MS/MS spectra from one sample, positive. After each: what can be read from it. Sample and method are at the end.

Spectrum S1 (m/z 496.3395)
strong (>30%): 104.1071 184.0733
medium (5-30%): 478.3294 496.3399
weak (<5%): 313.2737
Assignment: lysophosphatidylcholine; LPC 16:0; C24H50NO7P; [M+H]+. Retention 20.9 min.
Peak assignments: 104.1071 C5H14NO+; 184.0733 C5H15NO4P+; 478.3294 C24H49NO6P+; 496.3399 C24H51NO7P+ (precursor)

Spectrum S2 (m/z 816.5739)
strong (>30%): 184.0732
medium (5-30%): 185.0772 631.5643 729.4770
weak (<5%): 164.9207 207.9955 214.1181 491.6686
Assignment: Lipid PS 38:2 (C44H82NO10P, [M+H]+); chains and positions are not fixed. Retention 27.5 min.
Peak assignments: 184.0732 C5H15NO4P+; 631.5643 C41H75O4+

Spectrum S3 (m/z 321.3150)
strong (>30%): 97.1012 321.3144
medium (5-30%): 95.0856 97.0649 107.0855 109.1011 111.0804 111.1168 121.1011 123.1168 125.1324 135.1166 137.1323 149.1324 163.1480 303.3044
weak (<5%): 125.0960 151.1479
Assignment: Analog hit: Lactobacillic acid | CCCCCCC1CC1CCCCCCCCCC(=O)O | [M+H-H2O]+ | delta +42.0470 | +C3H6. Ion formula C22H41O+. Retention 41.1 min.
Peak assignments: 95.0856 C7H11+; 97.0649 C6H9O+; 97.1012 C7H13+; 107.0855 C8H11+; 109.1011 C8H13+; 111.0804 C7H11O+; 111.1168 C8H15+; 121.1011 C9H13+; 123.1168 C9H15+; 125.0960 C8H13O+; 125.1324 C9H17+; 135.1166 C10H15+; 137.1323 C10H17+; 149.1324 C11H17+; 151.1479 C11H19+; 163.1480 C12H19+; 303.3044 C22H39+; 321.3144 C22H41O+ (precursor)

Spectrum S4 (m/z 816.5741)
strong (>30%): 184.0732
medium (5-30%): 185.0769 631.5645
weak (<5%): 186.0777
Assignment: Lipid PS 38:2 (C44H82NO10P, [M+H]+); chains and positions are not fixed. Retention 26.5 min.
Peak assignments: 184.0732 C5H15NO4P+; 631.5645 C41H75O4+

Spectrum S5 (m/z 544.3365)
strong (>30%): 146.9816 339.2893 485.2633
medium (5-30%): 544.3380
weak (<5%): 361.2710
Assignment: Likely formula C26H52NO7P ([M+Na]+, ion C26H52NNaO7P+). Class: Glycerophospholipids. Retention 21.2 min.
Peak assignments: 146.9816 C2H5NaO4P+; 339.2893 C21H39O3+; 361.2710 C21H38NaO3+; 485.2633 C23H43NaO7P+; 544.3380 C26H52NNaO7P+ (precursor)

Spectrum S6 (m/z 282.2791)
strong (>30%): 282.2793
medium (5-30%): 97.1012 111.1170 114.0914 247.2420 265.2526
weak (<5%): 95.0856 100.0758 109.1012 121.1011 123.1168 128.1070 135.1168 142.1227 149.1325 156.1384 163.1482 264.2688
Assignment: FA 18:1 amide, C18H35NO, [M+H]+ (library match). Belongs to fatty acid amide. Retention 27.4 min.
Peak assignments: 95.0856 C7H11+; 97.1012 C7H13+; 100.0758 C5H10NO+; 109.1012 C8H13+; 111.1170 C8H15+; 114.0914 C6H12NO+; 121.1011 C9H13+; 123.1168 C9H15+; 128.1070 C7H14NO+; 135.1168 C10H15+; 142.1227 C8H16NO+; 149.1325 C11H17+; 156.1384 C9H18NO+; 247.2420 C18H31+; 265.2526 C18H33O+; 282.2793 C18H36NO+ (precursor)

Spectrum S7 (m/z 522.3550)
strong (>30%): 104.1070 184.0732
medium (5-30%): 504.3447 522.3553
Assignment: LPC 18:1, C26H52NO7P, [M+H]+; lysophosphatidylcholine by its class-specific fragments. The chain is known only by its carbons and double bonds. Retention 21.8 min.
Peak assignments: 104.1070 C5H14NO+; 184.0732 C5H15NO4P+; 504.3447 C26H51NO6P+; 522.3553 C26H53NO7P+ (precursor)

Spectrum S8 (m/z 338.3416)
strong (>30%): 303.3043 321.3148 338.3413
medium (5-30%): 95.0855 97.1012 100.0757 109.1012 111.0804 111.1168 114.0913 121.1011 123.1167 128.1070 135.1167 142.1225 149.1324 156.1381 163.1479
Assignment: Likely formula C22H43NO ([M+H]+, ion C22H44NO+). Class: Fatty Acyls. Retention 41.8 min.
Peak assignments: 95.0855 C7H11+; 97.1012 C7H13+; 100.0757 C5H10NO+; 109.1012 C8H13+; 111.0804 C7H11O+; 111.1168 C8H15+; 114.0913 C6H12NO+; 121.1011 C9H13+; 123.1167 C9H15+; 128.1070 C7H14NO+; 135.1167 C10H15+; 142.1225 C8H16NO+; 149.1324 C11H17+; 156.1381 C9H18NO+; 163.1479 C12H19+; 303.3043 C22H39+; 321.3148 C22H41O+; 338.3413 C22H44NO+ (precursor)

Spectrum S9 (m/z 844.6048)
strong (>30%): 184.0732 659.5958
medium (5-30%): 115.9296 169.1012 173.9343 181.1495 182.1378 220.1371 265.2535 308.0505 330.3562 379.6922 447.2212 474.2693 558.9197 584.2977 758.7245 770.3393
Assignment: PS 40:2, C46H86NO10P, [M+H]+; phosphatidylserine by its class-specific fragments. Sum composition; the individual chains are not resolved. Retention 24.4 min.
Peak assignments: 169.1012 C13H13+; 265.2535 C18H33O+; 659.5958 C43H79O4+

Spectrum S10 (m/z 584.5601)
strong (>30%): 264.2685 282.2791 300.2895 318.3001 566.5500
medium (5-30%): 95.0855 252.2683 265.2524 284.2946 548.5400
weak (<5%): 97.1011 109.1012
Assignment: Likely formula C36H73NO4 ([M+H]+, ion C36H74NO4+). Class: Sphingolipids. Retention 58.2 min.
Peak assignments: 95.0855 C7H11+; 252.2683 C17H34N+; 264.2685 C18H34N+; 265.2524 C18H33O+; 282.2791 C18H36NO+; 284.2946 C18H38NO+; 300.2895 C18H38NO2+; 318.3001 C18H40NO3+; 548.5400 C36H70NO2+; 566.5500 C36H72NO3+

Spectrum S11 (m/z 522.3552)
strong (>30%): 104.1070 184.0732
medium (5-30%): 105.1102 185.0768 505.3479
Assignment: Level 3: LPC 18:1 | C26H52NO7P | [M+H]+. Retention 23.0 min.
Peak assignments: 104.1070 C5H14NO+; 184.0732 C5H15NO4P+

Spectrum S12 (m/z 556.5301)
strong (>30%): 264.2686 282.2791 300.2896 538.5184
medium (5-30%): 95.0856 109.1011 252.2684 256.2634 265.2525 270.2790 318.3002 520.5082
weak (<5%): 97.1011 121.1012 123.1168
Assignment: Likely formula C34H69NO4 ([M+H]+, ion C34H70NO4+). Class: Sphingolipids. Retention 49.3 min.
Peak assignments: 95.0856 C7H11+; 97.1011 C7H13+; 109.1011 C8H13+; 123.1168 C9H15+; 252.2684 C17H34N+; 256.2634 C16H34NO+; 264.2686 C18H34N+; 265.2525 C18H33O+; 270.2790 C17H36NO+; 282.2791 C18H36NO+; 300.2896 C18H38NO2+; 318.3002 C18H40NO3+; 520.5082 C34H66NO2+; 538.5184 C34H68NO3+

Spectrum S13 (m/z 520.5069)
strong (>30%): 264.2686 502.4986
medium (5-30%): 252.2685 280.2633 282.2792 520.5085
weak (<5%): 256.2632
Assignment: Fragments are those of a ceramide. Mass fits Cer 18:1;O2/16:0, C34H67NO3, as [M+H-H2O]+. Double-bond positions are not determined. Retention 54.2 min.
Peak assignments: 252.2685 C17H34N+; 264.2686 C18H34N+; 280.2633 C18H34NO+; 282.2792 C18H36NO+; 502.4986 C34H64NO+; 520.5085 C34H66NO2+ (precursor)

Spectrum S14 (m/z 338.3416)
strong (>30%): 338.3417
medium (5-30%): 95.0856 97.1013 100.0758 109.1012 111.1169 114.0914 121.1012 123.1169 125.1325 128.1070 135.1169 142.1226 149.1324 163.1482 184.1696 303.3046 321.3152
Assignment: Likely formula C22H43NO ([M+H]+, ion C22H44NO+). Class: Fatty Acyls. Retention 40.8 min.
Peak assignments: 95.0856 C7H11+; 97.1013 C7H13+; 100.0758 C5H10NO+; 109.1012 C8H13+; 111.1169 C8H15+; 114.0914 C6H12NO+; 121.1012 C9H13+; 123.1169 C9H15+; 125.1325 C9H17+; 128.1070 C7H14NO+; 135.1169 C10H15+; 142.1226 C8H16NO+; 149.1324 C11H17+; 163.1482 C12H19+; 184.1696 C11H22NO+; 303.3046 C22H39+; 321.3152 C22H41O+; 338.3417 C22H44NO+ (precursor)

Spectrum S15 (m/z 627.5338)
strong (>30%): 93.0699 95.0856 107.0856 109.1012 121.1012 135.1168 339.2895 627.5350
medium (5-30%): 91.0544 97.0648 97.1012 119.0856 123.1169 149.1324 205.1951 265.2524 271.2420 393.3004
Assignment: Likely formula C41H72O5 ([M+H-H2O]+, ion C41H71O4+). Class: Glycerolipids. Retention 51.2 min.
Peak assignments: 91.0544 C7H7+; 93.0699 C7H9+; 95.0856 C7H11+; 97.0648 C6H9O+; 97.1012 C7H13+; 107.0856 C8H11+; 109.1012 C8H13+; 119.0856 C9H11+; 121.1012 C9H13+; 123.1169 C9H15+; 135.1168 C10H15+; 149.1324 C11H17+; 205.1951 C15H25+; 265.2524 C18H33O+; 271.2420 C20H31+; 339.2895 C21H39O3+; 393.3004 C24H41O4+; 627.5350 C41H71O4+ (precursor)

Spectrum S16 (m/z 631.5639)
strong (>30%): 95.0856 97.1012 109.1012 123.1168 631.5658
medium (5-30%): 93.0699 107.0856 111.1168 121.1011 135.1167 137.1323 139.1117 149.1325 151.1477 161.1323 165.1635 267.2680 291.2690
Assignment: Tentative composition C41H75O4+. Retention 56.5 min.
Peak assignments: 93.0699 C7H9+; 95.0856 C7H11+; 97.1012 C7H13+; 107.0856 C8H11+; 109.1012 C8H13+; 111.1168 C8H15+; 121.1011 C9H13+; 123.1168 C9H15+; 135.1167 C10H15+; 137.1323 C10H17+; 139.1117 C9H15O+; 149.1325 C11H17+; 151.1477 C11H19+; 161.1323 C12H17+; 165.1635 C12H21+; 267.2680 C18H35O+; 291.2690 C20H35O+; 631.5658 C41H75O4+ (precursor)

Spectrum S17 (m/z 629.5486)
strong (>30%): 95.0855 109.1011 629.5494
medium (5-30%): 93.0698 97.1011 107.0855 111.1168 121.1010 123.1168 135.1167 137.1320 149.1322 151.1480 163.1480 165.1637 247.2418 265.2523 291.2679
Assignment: Tentative composition C41H73O4+. Retention 52.4 min.
Peak assignments: 93.0698 C7H9+; 95.0855 C7H11+; 97.1011 C7H13+; 107.0855 C8H11+; 109.1011 C8H13+; 111.1168 C8H15+; 121.1010 C9H13+; 123.1168 C9H15+; 135.1167 C10H15+; 137.1320 C10H17+; 149.1322 C11H17+; 151.1480 C11H19+; 163.1480 C12H19+; 165.1637 C12H21+; 247.2418 C18H31+; 265.2523 C18H33O+; 291.2679 C20H35O+; 629.5494 C41H73O4+ (precursor)

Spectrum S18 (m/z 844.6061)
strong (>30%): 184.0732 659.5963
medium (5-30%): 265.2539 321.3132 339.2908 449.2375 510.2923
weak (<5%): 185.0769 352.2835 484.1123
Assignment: PS 40:2, C46H86NO10P, [M+H]+; phosphatidylserine by its class-specific fragments. Only the total of carbons and double bonds is known. Retention 29.1 min.
Peak assignments: 265.2539 C18H33O+; 339.2908 C21H39O3+; 352.2835 C21H38NO3+; 659.5963 C43H79O4+

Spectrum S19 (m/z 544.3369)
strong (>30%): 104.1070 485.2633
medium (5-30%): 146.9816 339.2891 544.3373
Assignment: C26H52NO7P, seen as [M+Na]+: LPC 18:1. Double-bond position and branching are not determined. Belongs to lysophosphatidylcholine. Retention 22.2 min.
Peak assignments: 104.1070 C5H14NO+; 146.9816 C2H5NaO4P+; 339.2891 C21H39O3+; 485.2633 C23H43NaO7P+; 544.3373 C26H52NNaO7P+ (precursor)

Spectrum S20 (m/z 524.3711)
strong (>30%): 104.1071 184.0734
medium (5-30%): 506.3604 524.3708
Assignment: [M+H]+ of LPC 18:0, C26H54NO7P (rule-based lipid annotation). The spectrum gives chain length, not branching or attachment site. Retention 26.7 min.
Peak assignments: 104.1071 C5H14NO+; 184.0734 C5H15NO4P+; 506.3604 C26H53NO6P+; 524.3708 C26H55NO7P+ (precursor)

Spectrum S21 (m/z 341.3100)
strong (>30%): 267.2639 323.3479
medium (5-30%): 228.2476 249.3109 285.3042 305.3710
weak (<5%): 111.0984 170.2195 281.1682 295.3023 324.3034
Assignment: Not annotated. Retention 32.3 min.

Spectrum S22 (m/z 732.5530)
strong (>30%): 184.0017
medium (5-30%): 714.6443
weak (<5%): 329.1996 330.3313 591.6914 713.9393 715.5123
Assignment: Unassigned. Retention 34.2 min.

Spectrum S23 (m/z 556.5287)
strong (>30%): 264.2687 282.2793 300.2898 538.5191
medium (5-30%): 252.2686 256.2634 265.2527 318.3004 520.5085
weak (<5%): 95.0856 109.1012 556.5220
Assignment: Likely formula C34H69NO4 ([M+H]+, ion C34H70NO4+). Class: Sphingolipids. Retention 55.4 min.
Peak assignments: 95.0856 C7H11+; 252.2686 C17H34N+; 256.2634 C16H34NO+; 264.2687 C18H34N+; 265.2527 C18H33O+; 282.2793 C18H36NO+; 300.2898 C18H38NO2+; 318.3004 C18H40NO3+; 520.5085 C34H66NO2+; 538.5191 C34H68NO3+

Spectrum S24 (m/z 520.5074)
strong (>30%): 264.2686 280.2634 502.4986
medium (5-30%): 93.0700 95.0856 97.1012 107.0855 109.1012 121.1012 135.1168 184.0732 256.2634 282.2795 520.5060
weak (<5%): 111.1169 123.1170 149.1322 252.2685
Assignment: [M+H-H2O]+ of Cer 18:1;O2/16:0, C34H67NO3 (rule-based lipid annotation). Double-bond positions are not determined. Retention 53.2 min.
Peak assignments: 93.0700 C7H9+; 95.0856 C7H11+; 97.1012 C7H13+; 107.0855 C8H11+; 109.1012 C8H13+; 111.1169 C8H15+; 121.1012 C9H13+; 123.1170 C9H15+; 135.1168 C10H15+; 149.1322 C11H17+; 252.2685 C17H34N+; 256.2634 C16H34NO+; 264.2686 C18H34N+; 280.2634 C18H34NO+; 282.2795 C18H36NO+; 502.4986 C34H64NO+; 520.5060 C34H66NO2+ (precursor)

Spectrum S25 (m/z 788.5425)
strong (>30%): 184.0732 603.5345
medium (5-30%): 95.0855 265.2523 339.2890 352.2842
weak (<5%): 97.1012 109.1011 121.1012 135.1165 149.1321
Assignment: phosphatidylserine; PS 36:2; C42H78NO10P; [M+H]+. Sum composition; the individual chains are not resolved. Retention 52.0 min.
Peak assignments: 95.0855 C7H11+; 97.1012 C7H13+; 109.1011 C8H13+; 121.1012 C9H13+; 135.1165 C10H15+; 265.2523 C18H33O+; 339.2890 C21H39O3+; 352.2842 C21H38NO3+; 603.5345 C39H71O4+

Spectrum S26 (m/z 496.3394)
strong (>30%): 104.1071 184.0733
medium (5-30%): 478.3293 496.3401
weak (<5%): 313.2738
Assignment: lysophosphatidylcholine; LPC 16:0; C24H50NO7P; [M+H]+. Retention 22.0 min.
Peak assignments: 104.1071 C5H14NO+; 184.0733 C5H15NO4P+; 478.3293 C24H49NO6P+; 496.3401 C24H51NO7P+ (precursor)

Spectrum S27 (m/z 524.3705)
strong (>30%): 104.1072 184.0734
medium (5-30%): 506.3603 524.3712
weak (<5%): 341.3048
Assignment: LPC 18:0, C26H54NO7P, [M+H]+; lysophosphatidylcholine by its class-specific fragments. Branching and the place of the chain on the backbone are not determined. Retention 25.7 min.
Peak assignments: 104.1072 C5H14NO+; 184.0734 C5H15NO4P+; 506.3603 C26H53NO6P+; 524.3712 C26H55NO7P+ (precursor)

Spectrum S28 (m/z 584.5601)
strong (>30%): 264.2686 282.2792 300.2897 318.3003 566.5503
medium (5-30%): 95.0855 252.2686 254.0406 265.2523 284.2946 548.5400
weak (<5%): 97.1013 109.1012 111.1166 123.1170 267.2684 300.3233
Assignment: Likely formula C36H73NO4 ([M+H]+, ion C36H74NO4+). Class: Sphingolipids. Retention 55.7 min.
Peak assignments: 95.0855 C7H11+; 97.1013 C7H13+; 109.1012 C8H13+; 252.2686 C17H34N+; 264.2686 C18H34N+; 265.2523 C18H33O+; 267.2684 C18H35O+; 282.2792 C18H36NO+; 284.2946 C18H38NO+; 300.2897 C18H38NO2+; 318.3003 C18H40NO3+; 548.5400 C36H70NO2+; 566.5503 C36H72NO3+

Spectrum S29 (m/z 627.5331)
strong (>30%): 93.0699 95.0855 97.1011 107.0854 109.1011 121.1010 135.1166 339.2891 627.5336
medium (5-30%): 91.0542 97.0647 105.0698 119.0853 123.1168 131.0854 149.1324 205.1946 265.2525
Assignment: Likely formula C41H72O5 ([M+H-H2O]+, ion C41H71O4+). Class: Glycerolipids. Retention 57.6 min.
Peak assignments: 91.0542 C7H7+; 93.0699 C7H9+; 95.0855 C7H11+; 97.0647 C6H9O+; 97.1011 C7H13+; 105.0698 C8H9+; 107.0854 C8H11+; 109.1011 C8H13+; 119.0853 C9H11+; 121.1010 C9H13+; 123.1168 C9H15+; 131.0854 C10H11+; 135.1166 C10H15+; 149.1324 C11H17+; 205.1946 C15H25+; 265.2525 C18H33O+; 339.2891 C21H39O3+; 627.5336 C41H71O4+ (precursor)

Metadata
Sample origin: Homo sapiens
MS platform: LTQ Orbitrap Velos
Study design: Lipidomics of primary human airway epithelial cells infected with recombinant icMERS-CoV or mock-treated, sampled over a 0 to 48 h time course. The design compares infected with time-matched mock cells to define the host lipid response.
Preparation in this study: MPLEx chloroform/methanol extraction of cells; lipid (organic) phase dried and analysed by reversed-phase LC-MS/MS on LTQ Orbitrap Velos, positive mode, HSS T3 column.
This injection: material: primary human airway epithelial cells; time: 12 h; treatment: icMERS-CoV infection; extract: MPLEx chloroform/methanol, lipid phase; method: lipidomics, positive mode, LC-MS/MS, LTQ Orbitrap Velos
Data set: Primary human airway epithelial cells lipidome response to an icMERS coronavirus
